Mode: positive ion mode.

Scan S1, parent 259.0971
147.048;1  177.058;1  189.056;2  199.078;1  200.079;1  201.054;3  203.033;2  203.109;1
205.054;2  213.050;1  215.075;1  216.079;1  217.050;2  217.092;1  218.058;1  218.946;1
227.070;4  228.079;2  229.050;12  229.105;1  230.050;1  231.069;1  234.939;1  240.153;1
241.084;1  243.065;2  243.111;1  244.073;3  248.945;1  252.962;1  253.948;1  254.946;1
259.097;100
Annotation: C15H14O4, [M+H]+: Xanthoxyletin or an isomer (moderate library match). COc1c2c(cc3oc(=O)ccc13)OC(C)(C)C=C2 Ambiguous: Luvangetin (COc1c2c(cc3ccc(=O)oc13)C=CC(C)(C)O2) fits too. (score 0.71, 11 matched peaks). It comes off at 272 s.

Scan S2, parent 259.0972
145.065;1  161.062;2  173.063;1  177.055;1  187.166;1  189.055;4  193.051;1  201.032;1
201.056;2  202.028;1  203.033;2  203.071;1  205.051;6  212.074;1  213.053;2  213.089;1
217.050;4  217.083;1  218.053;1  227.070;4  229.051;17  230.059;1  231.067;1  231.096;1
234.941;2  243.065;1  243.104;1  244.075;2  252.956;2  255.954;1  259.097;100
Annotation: Assigned ions: 229.051 C13H9O4+, 205.051 C11H9O4+. The ion is C15H15O4+. Confidence 1.00. It comes off at 200 s.

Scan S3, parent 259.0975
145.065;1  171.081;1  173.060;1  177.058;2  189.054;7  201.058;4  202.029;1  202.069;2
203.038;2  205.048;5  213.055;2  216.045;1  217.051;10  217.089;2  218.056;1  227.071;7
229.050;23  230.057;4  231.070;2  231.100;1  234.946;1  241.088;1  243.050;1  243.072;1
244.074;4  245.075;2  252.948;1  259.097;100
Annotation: The ion is C15H15O4+. Confidence 1.00. It comes off at 234 s.

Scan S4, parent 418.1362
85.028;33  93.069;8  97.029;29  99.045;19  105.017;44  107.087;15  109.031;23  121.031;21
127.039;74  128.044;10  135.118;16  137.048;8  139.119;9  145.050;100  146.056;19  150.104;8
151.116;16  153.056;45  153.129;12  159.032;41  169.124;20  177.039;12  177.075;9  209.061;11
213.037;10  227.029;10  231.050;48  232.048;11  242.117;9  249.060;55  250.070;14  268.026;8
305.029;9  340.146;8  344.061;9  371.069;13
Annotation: Assigned ions: 249.060 C9H13O8+, 231.050 C9H11O7+, 153.056 C8H9O3+, 145.050 C6H9O4+, 127.039 C6H7O3+, 105.017 C3H5O4+. The ion is C17H24NO11+. Confidence 1.00. It comes off at 152 s.

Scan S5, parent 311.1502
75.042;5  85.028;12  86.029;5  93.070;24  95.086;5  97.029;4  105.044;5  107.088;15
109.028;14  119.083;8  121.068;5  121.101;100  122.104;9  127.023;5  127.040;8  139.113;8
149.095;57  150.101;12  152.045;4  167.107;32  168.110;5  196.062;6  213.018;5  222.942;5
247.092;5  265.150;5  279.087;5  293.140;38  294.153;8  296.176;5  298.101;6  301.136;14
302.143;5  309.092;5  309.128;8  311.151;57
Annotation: Peaks explained: 293.140 C16H21O5+, 167.107 C10H15O2+, 149.095 C10H13O+, 121.101 C9H13+, 109.028 C6H5O2+, 93.070 C7H9+. The ion is C16H23O6+. Confidence 1.00. It comes off at 188 s.

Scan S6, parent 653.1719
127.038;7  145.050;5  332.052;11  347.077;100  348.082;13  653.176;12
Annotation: The ion is C29H33O17+. Confidence 1.00. It comes off at 184 s.

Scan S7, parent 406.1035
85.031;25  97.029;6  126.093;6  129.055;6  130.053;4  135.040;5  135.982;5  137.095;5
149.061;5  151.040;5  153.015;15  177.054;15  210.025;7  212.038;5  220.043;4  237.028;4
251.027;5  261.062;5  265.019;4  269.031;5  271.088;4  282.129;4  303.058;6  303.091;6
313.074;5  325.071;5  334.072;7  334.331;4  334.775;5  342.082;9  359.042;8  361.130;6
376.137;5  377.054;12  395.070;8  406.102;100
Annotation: Ion C16H19F3N3O4S+; neutral C16H18F3N3O4S, RDBE 8; structure open. It comes off at 137 s.

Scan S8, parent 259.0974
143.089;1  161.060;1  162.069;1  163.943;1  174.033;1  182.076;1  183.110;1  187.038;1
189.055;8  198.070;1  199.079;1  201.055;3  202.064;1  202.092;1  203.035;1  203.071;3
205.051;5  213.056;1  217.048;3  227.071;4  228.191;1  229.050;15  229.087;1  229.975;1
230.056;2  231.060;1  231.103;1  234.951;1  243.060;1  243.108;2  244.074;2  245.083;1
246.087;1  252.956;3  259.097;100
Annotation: Fragments: 229.050 C13H9O4+, 205.051 C11H9O4+, 189.055 C11H9O3+. Likely formula C15H14O4 ([M+H]+, ion C15H15O4+). Confidence 0.87. It comes off at 236 s.
Ranked candidates for C15H14O4 [M+H]+: 0.24 Xanthoxyletin, COc1c2c(cc3oc(=O)ccc13)OC(C)(C)C=C2 | 0.07 5-Methoxyseselin, COc1cc2c(c3oc(=O)ccc13)C=CC(C)(C)O2 | 0.69 something else

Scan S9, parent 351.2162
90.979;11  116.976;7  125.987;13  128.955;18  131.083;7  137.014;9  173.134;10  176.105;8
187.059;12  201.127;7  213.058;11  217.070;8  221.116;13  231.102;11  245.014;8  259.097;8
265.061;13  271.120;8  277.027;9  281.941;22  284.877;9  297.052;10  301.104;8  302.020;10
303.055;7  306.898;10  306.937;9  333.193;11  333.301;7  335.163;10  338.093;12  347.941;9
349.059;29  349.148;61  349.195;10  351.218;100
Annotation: Unknown. It comes off at 249 s.

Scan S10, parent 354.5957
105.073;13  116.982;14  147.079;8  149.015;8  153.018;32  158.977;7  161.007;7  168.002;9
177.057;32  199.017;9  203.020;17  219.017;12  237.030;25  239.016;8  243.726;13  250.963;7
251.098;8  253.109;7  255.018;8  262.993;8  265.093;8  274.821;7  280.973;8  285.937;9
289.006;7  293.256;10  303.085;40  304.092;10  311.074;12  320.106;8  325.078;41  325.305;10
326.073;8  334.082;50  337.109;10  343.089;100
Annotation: Unassigned. It comes off at 170 s.

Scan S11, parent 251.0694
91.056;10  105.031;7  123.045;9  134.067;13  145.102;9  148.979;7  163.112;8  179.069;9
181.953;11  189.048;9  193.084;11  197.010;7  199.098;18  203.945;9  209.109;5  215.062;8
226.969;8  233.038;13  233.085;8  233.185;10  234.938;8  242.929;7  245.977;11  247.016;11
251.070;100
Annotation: Unknown. It comes off at 220 s.

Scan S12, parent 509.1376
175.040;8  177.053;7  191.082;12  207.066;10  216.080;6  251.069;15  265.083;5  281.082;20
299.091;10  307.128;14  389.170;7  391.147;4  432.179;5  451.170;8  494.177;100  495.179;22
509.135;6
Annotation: Unassigned. It comes off at 184 s.

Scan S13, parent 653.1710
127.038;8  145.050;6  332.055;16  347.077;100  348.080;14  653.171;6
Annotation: The ion is C29H33O17+. Confidence 1.00. It comes off at 183 s.

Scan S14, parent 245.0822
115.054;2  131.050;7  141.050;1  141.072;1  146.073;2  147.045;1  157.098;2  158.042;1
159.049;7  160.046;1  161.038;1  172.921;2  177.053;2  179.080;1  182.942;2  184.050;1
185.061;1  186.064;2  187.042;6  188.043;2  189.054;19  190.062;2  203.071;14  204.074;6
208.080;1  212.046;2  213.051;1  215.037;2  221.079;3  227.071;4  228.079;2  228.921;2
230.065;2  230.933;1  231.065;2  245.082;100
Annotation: Likely formula C14H12O4 ([M+H]+, ion C14H13O4+). Confidence 0.90. It comes off at 230 s.
Ranked candidates for C14H12O4 [M+H]+: 0.10 7-methoxy-8-[(E)-3-oxobut-1-enyl]chromen-2-one, COc1ccc2ccc(=O)oc2c1C=CC(C)=O | 0.04 Suberenone, COc1cc2oc(=O)ccc2cc1C=CC(C)=O | 0.86 something else

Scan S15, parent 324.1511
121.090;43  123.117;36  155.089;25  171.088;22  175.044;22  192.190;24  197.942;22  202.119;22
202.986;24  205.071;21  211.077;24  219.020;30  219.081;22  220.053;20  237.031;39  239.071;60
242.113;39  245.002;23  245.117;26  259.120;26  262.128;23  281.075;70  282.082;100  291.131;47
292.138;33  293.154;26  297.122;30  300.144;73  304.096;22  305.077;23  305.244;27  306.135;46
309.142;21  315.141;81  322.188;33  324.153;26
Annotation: No annotation. It comes off at 208 s.

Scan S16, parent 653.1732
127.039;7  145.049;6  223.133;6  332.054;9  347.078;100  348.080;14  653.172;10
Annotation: Fragment formulas: 347.078 C17H15O8+, 145.049 C6H9O4+, 127.039 C6H7O3+. The ion is C29H33O17+. Confidence 1.00. It comes off at 179 s.

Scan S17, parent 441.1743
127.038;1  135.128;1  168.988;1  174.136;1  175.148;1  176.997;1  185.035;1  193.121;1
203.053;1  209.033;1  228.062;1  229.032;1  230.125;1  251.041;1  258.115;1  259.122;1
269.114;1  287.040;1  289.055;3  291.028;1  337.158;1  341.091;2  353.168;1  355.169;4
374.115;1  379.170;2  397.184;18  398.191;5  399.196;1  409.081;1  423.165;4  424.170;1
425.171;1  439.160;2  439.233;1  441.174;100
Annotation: Likely formula C19H30O10 ([M+Na]+, ion C19H30NaO10+). Confidence 0.93. It comes off at 159 s.

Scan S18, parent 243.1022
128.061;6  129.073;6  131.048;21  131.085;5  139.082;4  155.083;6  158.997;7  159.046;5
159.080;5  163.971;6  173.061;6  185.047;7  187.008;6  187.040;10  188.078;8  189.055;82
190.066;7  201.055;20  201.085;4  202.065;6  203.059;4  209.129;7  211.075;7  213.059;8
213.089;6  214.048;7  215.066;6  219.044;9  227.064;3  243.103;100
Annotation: The ion is C15H15O3+. Confidence 0.99. It comes off at 187 s.
Ranked candidates for C15H16O4 [M+H-H2O]+: 0.15 Auraptenol, C=C(C)C(O)Cc1c(OC)ccc2ccc(=O)oc12 | 0.85 something else

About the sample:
Source: Citrus sinensis
Instrument: maXis 4G
Preparation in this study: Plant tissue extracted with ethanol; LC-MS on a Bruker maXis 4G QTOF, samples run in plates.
Material: Leaf
Hlb disease rating: 3
Genotype: rootstock: Sour Orange
Strain: Parson Brown
Health: Non-Survivor
Title: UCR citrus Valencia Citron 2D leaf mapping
